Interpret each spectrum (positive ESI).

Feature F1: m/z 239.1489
89.0602 100 C4H9O2+
90.0635 5
133.0860 45 C6H13O3+
134.0893 3
151.0964 3
177.1121 5 C8H17O4+
195.1226 5 C8H19O5+
239.1487 10 precursor
Annotation?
The ion is C10H23O6+. Possibly formed in the source. RT 51 s.

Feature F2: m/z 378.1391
85.0289 10 C4H5O2+
89.0610 4
95.0504 5
97.0297 5
110.0728 4
123.0443 15 C7H7O2+
140.0468 45 C7H8O3+•
141.0518 6
145.0511 5
155.0703 63 C8H11O3+
156.0750 9
173.0829 2
180.0863 7 C6H14NO5+
181.0499 10 C9H9O4+
199.0601 100 C9H11O5+
200.0632 10
What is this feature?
Glucosyringic acid, COc1cc(C(=O)O)cc(OC)c1OC1OC(CO)C(O)C(O)C1O or a close isomer (C15H20O10, [M+NH4]+). Class: Tannins. RT 46 s.
Ranked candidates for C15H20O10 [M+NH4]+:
- Glucosyringic acid, COc1cc(C(=O)O)cc(OC)c1OC1OC(CO)C(O)C(O)C1O (0.40)
- Benzoic acid + 1O, 2MeO, O-Hex, COc1cc(C(=O)OC2OC(CO)C(O)C(O)C2O)cc(OC)c1O (0.12)
- something else (0.48)

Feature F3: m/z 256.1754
89.0602 100 C4H9O2+ (*CCOCCO)
90.0635 5
133.0860 68 C6H13O3+ (*CCOCCOCCO)
134.0893 6
151.0964 6 C6H15O4+ (*OCCOCCOCCO)
177.1120 11 C8H17O4+ (*CCOCCOCCOCCO)
195.1226 5 C8H19O5+ (*OCCOCCOCCOCCO)
239.1488 77 C10H23O6+
240.1521 11
Identity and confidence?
Best structure, with high confidence: pentaethylene glycol, OCCOCCOCCOCCOCCO (C10H22O6, [M+NH4]+). Class: Organooxygen compounds. RT 50 s.
Ranked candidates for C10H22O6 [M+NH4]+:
- pentaethylene glycol, OCCOCCOCCOCCOCCO (0.91)
- something else (0.09)

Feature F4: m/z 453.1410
85.0297 8
123.0442 42 C7H7O2+
124.0489 3
127.0409 2
139.0390 100 C7H7O3+
140.0442 10
146.0618 2
147.0443 12 C9H7O2+
163.0404 2
165.0547 22 C9H9O3+
181.0508 3
188.0734 21
189.0753 2
205.0981 5
207.0680 3
291.0864 26 C15H15O6+
292.0936 7
What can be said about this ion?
C21H25O11+; most likely C21H24O11 as [M+H]+. No structure assigned. Class: Flavonoids. RT 66 s.
Ranked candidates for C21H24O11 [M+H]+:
- Catechin 7-O-glucopyranoside, OCC1OC(Oc2cc(O)c3c(c2)OC(c2ccc(O)c(O)c2)C(O)C3)C(O)C(O)C1O (0.50)
- Catechin-5-O-glucoside, OCC1OC(Oc2cc(O)cc3c2CC(O)C(c2ccc(O)c(O)c2)O3)C(O)C(O)C1O (0.17)
- Catechin 4'-O-glucopyranoside, OCC1OC(Oc2ccc(C3Oc4cc(O)cc(O)c4CC3O)cc2O)C(O)C(O)C1O (0.07)
- Catechin 3'-glucoside, OCC1OC(Oc2cc(C3Oc4cc(O)cc(O)c4CC3O)ccc2O)C(O)C(O)C1O (0.05)
- something else (0.21)

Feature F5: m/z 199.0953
81.0706 7 C6H9+
93.0703 15 C7H9+
95.0497 52 C6H7O+
97.0653 11 C6H9O+
99.0445 33 C5H7O2+
107.0861 7 C8H11+
109.0652 15 C7H9O+
111.0807 14 C7H11O+
113.0599 7 C6H9O2+
121.0650 11 C8H9O+
123.0443 30 C7H7O2+
135.0806 24 C9H11O+
139.0754 31 C8H11O2+
140.0468 100 C7H8O3+•
141.0497 8
153.0911 12 C9H13O2+
154.0861 18
155.0703 28 C8H11O3+
163.0753 17 C10H11O2+
181.0499 8
181.0856 26 C10H13O3+
199.0944 48 precursor
Identity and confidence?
C10H15O4+; most likely C10H14O4 as [M+H]+. No structure assigned. RT 45 s.

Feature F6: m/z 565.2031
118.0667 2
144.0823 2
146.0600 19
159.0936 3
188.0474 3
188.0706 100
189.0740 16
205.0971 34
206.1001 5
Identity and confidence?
Unassigned. RT 67 s.

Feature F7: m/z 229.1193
84.0450 67 C4H6NO+
85.0483 3
86.0970 32 C5H12N+
115.0869 6
116.0709 13 C5H10NO2+
118.0865 60 C5H12NO2+
119.0901 4
138.0913 8 C8H12NO+
151.0753 2
155.1178 7 C8H15N2O+
167.0703 13
169.0861 2
183.1129 100 C9H15N2O2+
184.1163 12
211.1089 3
229.1185 14 precursor
What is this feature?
Formula C10H16N2O4, ion [M+H]+. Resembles Pyroglutamylvaline (CC(C)C(NC(=O)C1CCC(=O)N1)C(=O)O) but not peak for peak; possibly an isomer. Compound class: Organic acids and derivatives / Carboxylic acids and derivatives. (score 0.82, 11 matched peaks). RT 47 s.

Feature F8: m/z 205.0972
118.0653 8 C8H8N+
132.0808 4 C9H10N+
144.0808 11 C10H10N+
146.0599 68 C9H8NO+
147.0633 8
159.0916 8 C10H11N2+
170.0599 4 C11H8NO+
188.0704 100 C11H10NO2+
189.0738 15
What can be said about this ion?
C11H12N2O2, seen as [M+H]+. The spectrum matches Tryptophan, NC(Cc1c[nH]c2ccccc12)C(=O)O (MSI level 2). Ambiguous: O=C(O)CNCc1c[nH]c2ccccc12 fits too. Compound class: Indoles and derivatives. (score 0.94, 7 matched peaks) May be an in-source fragment of F6. RT 66 s.

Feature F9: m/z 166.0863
103.0546 4
120.0810 100 C8H10N+
121.0843 10
131.0492 3
166.0862 4 precursor
What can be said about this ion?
The ion is C9H12NO2+. Class: Carboxylic acids and derivatives. RT 45 s.

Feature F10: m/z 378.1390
85.0289 11 C4H5O2+
89.0607 4
95.0507 7
123.0457 17
137.0613 2
140.0467 46 C7H8O3+•
141.0517 4
145.0511 4
155.0702 65 C8H11O3+
156.0760 5
180.0887 5
181.0523 10 C12H7NO+•
188.0725 2
199.0600 100 C9H11O5+
200.0637 11
219.0566 2
303.0916 4
Identity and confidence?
Glucosyringic acid, COc1cc(C(=O)O)cc(OC)c1OC1OC(CO)C(O)C(O)C1O or a close isomer (C15H20O10, [M+NH4]+). Class: Tannins. RT 58 s.
Ranked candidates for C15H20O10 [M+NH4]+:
- Glucosyringic acid, COc1cc(C(=O)O)cc(OC)c1OC1OC(CO)C(O)C(O)C1O (0.40)
- Benzoic acid + 1O, 2MeO, O-Hex, COc1cc(C(=O)OC2OC(CO)C(O)C(O)C2O)cc(OC)c1O (0.12)
- something else (0.48)

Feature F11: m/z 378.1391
85.0248 2
85.0289 13 C4H5O2+
89.0611 7
95.0505 7
97.0294 5 C5H5O2+
123.0440 16 C7H7O2+
137.0610 3
140.0466 48 C7H8O3+•
141.0518 6
151.0401 2
155.0701 61 C8H11O3+
156.0742 11
180.0894 6
181.0493 13 C9H9O4+
199.0600 100 C9H11O5+
200.0632 11
303.0897 5
Which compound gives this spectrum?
Glucosyringic acid, COc1cc(C(=O)O)cc(OC)c1OC1OC(CO)C(O)C(O)C1O or a close isomer (C15H20O10, [M+NH4]+). Class: Tannins. RT 52 s.
Ranked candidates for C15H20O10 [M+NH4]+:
- Glucosyringic acid, COc1cc(C(=O)O)cc(OC)c1OC1OC(CO)C(O)C(O)C1O (0.40)
- Benzoic acid + 1O, 2MeO, O-Hex, COc1cc(C(=O)OC2OC(CO)C(O)C(O)C2O)cc(OC)c1O (0.12)
- something else (0.48)

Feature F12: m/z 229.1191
84.0450 65 C4H6NO+
85.0482 3
86.0969 14 C5H12N+
116.0709 11 C5H10NO2+
118.0865 57 C5H12NO2+
119.0902 3
138.0913 9 C8H12NO+
151.0753 2
155.1178 8 C8H15N2O+
167.0702 19
168.0736 2
169.0860 3
183.1128 100 C9H15N2O2+
184.1163 11
211.1087 3 C10H15N2O3+
229.1182 14 precursor
Identity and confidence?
Level 3: C10H16N2O4 | [M+H]+ | Pyroglutamylvaline or isomer | CC(C)C(NC(=O)C1CCC(=O)N1)C(=O)O. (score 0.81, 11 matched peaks). RT 52 s.

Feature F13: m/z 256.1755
89.0602 100 C4H9O2+ (*CCOCCO)
90.0635 5
133.0860 71 C6H13O3+ (*CCOCCOCCO)
134.0893 5
151.0964 7 C6H15O4+ (*OCCOCCOCCO)
177.1120 10 C8H17O4+ (*CCOCCOCCOCCO)
195.1226 4 C8H19O5+ (*OCCOCCOCCOCCO)
239.1487 78 C10H23O6+
240.1521 12
Annotation?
Best structure, with high confidence: pentaethylene glycol, OCCOCCOCCOCCOCCO (C10H22O6, [M+NH4]+). RT 56 s.
Ranked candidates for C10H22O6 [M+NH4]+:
- pentaethylene glycol, OCCOCCOCCOCCOCCO (0.91)
- something else (0.09)

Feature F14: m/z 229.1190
84.0450 66 C4H6NO+
85.0482 3
86.0969 19 C5H12N+
116.0709 15 C5H10NO2+
118.0865 59 C5H12NO2+
119.0901 4
130.1228 2
138.0914 9 C8H12NO+
151.0757 2
155.1178 8 C8H15N2O+
167.0702 11
169.0860 3
183.1128 100 C9H15N2O2+
184.1163 13
211.1091 3
229.1186 14 precursor
Best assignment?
Tentative: Pyroglutamylvaline (C10H16N2O4, [M+H]+), CC(C)C(NC(=O)C1CCC(=O)N1)C(=O)O, or a close isomer. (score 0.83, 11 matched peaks). RT 58 s.

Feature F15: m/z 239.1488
89.0602 100 C4H9O2+
90.0635 5
133.0860 43 C6H13O3+
134.0893 3
151.0965 3
177.1121 4 C8H17O4+
195.1226 3
239.1487 10 precursor
What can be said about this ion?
The ion is C10H23O6+. Class: Organooxygen compounds. Possibly formed in the source. RT 57 s.

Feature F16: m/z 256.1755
89.0602 100 C4H9O2+ (*CCOCCO)
90.0635 6
107.0706 2
133.0860 69 C6H13O3+ (*CCOCCOCCO)
134.0894 6
151.0965 6 C6H15O4+ (*OCCOCCOCCO)
177.1121 11 C8H17O4+ (*CCOCCOCCOCCO)
195.1227 5 C8H19O5+ (*OCCOCCOCCOCCO)
239.1488 76 C10H23O6+
240.1522 11
What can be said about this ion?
Best structure, with high confidence: pentaethylene glycol, OCCOCCOCCOCCOCCO (C10H22O6, [M+NH4]+). Class: Organooxygen compounds. RT 66 s.
Ranked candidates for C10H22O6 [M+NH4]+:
- pentaethylene glycol, OCCOCCOCCOCCOCCO (0.91)
- something else (0.09)

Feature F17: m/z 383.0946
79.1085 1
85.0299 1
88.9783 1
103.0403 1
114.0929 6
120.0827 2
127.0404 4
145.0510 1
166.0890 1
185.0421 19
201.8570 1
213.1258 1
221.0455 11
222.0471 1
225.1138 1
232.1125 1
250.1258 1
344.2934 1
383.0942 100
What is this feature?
Unassigned. RT 67 s.

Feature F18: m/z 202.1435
81.0705 18 C6H9+
83.0497 26 C5H7O+
86.0606 66 C4H8NO+
87.0446 40 C4H7O2+
99.0445 34 C5H7O2+
101.0601 46 C5H9O2+
109.0651 16 C7H9O+
111.0444 67 C6H7O2+
116.1073 15 C6H14NO+
123.0808 11
125.0598 19 C7H9O2+
129.0547 51 C6H9O3+
139.0752 12 C8H11O2+
141.0910 31 C8H13O2+
147.0653 14
169.0859 27
184.0975 15
184.1331 100 C10H18NO2+
185.0120 16
185.1364 12
187.0966 12
202.1437 30 precursor
Annotation?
C10H20NO3+; most likely C10H19NO3 as [M+H]+. No structure assigned. RT 54 s.

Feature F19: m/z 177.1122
81.0705 8 C6H9+
89.0603 6 C4H9O2+
95.0861 8 C7H11+
97.0653 100 C6H9O+
98.0685 7
119.0493 6
123.0807 11
128.9508 2
141.0910 80 C8H13O2+
142.0944 9
146.9613 2
147.0441 2
172.9525 2
What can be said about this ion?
C8H17O4+; most likely C8H16O4 as [M+H]+. No structure assigned. RT 45 s.
Ranked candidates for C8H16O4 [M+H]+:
- CC(O)C1(O)CCC(O)OC1C (in silico) (0.18)
- 2,3-Dihydropyrenophorolic acid, CC(O)CCC(O)CCC(=O)O (0.04)
- something else (0.78)

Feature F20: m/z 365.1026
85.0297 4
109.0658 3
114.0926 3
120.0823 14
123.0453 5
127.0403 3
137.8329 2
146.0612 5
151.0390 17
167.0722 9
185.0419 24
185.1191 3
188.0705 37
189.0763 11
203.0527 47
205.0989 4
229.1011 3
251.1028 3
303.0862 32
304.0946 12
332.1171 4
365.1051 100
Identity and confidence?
Not annotated. RT 65 s.

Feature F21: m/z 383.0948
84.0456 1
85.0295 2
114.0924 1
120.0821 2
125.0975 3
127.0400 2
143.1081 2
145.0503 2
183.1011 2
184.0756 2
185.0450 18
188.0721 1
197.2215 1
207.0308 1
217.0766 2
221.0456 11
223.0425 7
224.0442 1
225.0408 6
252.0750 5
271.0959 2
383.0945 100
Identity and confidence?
No confident match or formula. RT 61 s.

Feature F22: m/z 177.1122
81.0705 9 C6H9+
89.0602 28 C4H9O2+
91.0547 7 C7H7+
95.0496 5 C6H7O+
95.0860 10 C7H11+
97.0653 100 C6H9O+
98.0686 7
118.0467 9
119.0495 17
123.0807 12
128.9510 9
133.0664 4
135.9470 4
137.0598 5
141.0910 77 C8H13O2+
142.0945 8
146.9611 8
147.0459 7
149.0252 6
153.9578 4
172.9531 5
177.1126 6 precursor
Which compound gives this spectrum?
C8H17O4+; most likely C8H16O4 as [M+H]+. No structure assigned. RT 50 s.
Ranked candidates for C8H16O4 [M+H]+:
- CC(O)C1(O)CCC(O)OC1C (in silico) (0.18)
- 2,3-Dihydropyrenophorolic acid, CC(O)CCC(O)CCC(=O)O (0.04)
- something else (0.78)

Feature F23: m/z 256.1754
89.0602 100 C4H9O2+ (*CCOCCO)
90.0635 5
133.0859 70 C6H13O3+ (*CCOCCOCCO)
134.0892 6
151.0964 6 C6H15O4+ (*OCCOCCOCCO)
177.1120 10 C8H17O4+ (*CCOCCOCCOCCO)
195.1225 5 C8H19O5+ (*OCCOCCOCCOCCO)
239.1487 72 C10H23O6+
240.1520 11
What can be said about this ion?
Best structure, with high confidence: pentaethylene glycol, OCCOCCOCCOCCOCCO (C10H22O6, [M+NH4]+). Class: Organooxygen compounds. RT 61 s.
Ranked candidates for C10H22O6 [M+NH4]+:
- pentaethylene glycol, OCCOCCOCCOCCOCCO (0.91)
- something else (0.09)

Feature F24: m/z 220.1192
85.0290 15 C4H5O2+
89.0602 49 C4H9O2+
95.0617 15
97.0299 18
97.0664 11
111.0819 10
121.0651 24 C8H9O+
125.0599 33 C7H9O2+
133.0876 16
139.0754 24 C8H11O2+
143.0705 26 C7H11O3+
149.0596 22 C9H9O2+
157.0497 19 C7H9O4+
167.0702 43 C9H11O3+
175.0893 12
176.1085 14
176.1203 15
181.0497 19
185.0808 100 C9H13O4+
186.0867 12
203.0256 12
203.0937 21
Identity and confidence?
C9H18NO5+; most likely C9H14O5 as [M+NH4]+. No structure assigned. RT 48 s.

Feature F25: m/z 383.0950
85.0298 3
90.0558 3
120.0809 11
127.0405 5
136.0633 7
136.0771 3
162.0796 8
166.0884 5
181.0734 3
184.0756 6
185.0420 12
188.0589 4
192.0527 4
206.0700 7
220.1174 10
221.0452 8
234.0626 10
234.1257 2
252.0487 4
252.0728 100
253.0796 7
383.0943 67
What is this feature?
Not annotated. RT 43 s.

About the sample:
Listed for the study as a whole: Homo sapiens, environmental samples
Instrument: Orbitrap (Q-Exactive)
Preparation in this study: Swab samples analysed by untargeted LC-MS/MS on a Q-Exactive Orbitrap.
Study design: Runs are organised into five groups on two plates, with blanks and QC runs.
Material: swab
Repository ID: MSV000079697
